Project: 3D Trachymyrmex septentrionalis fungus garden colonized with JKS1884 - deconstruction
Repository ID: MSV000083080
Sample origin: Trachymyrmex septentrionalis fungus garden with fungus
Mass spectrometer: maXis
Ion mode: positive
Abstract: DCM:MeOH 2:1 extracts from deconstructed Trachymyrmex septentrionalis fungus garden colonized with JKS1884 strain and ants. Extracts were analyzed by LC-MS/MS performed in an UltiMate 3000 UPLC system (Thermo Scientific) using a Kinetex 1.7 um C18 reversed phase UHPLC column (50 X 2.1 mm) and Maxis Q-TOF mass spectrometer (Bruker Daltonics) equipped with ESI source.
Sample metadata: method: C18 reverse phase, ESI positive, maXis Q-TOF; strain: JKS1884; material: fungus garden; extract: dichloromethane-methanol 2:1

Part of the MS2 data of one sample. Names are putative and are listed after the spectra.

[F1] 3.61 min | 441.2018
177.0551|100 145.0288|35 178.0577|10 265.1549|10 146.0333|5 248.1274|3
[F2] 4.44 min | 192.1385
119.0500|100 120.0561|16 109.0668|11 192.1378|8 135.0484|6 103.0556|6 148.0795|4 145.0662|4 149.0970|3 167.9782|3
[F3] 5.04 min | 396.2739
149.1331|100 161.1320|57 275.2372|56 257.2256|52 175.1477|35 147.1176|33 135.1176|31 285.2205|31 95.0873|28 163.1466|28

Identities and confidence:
F1 (441.2018): Formula C24H28N2O6, ion [M+H]+. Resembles Diferuloyl putrescine (COc1cc(C=CC(=O)NCCCCNC(=O)C=Cc2ccc(O)c(OC)c2)ccc1O) but not peak for peak; possibly an isomer. (Benzenoids / Phenols).
Fragment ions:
  265.1549 C14H21N2O3+
  248.1274 C14H18NO3+
  177.0551 C10H9O3+
  145.0288 C9H5O2+
F2 (192.1385): Composition C12H18NO+; not identified further. Likely class: Benzene and substituted derivatives.
Fragment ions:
  192.1378 C12H18NO+ (precursor)
  119.0500 C8H7O+ loss of C4H11N
F3 (396.2739): Composition C22H38NO5+; not identified further.
Fragment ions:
  285.2205 C20H29O+
  275.2372 C19H31O+
  257.2256 C19H29+
  175.1477 C13H19+
  161.1320 C12H17+
  149.1331 C11H17+
  147.1176 C11H15+
  135.1176 C10H15+
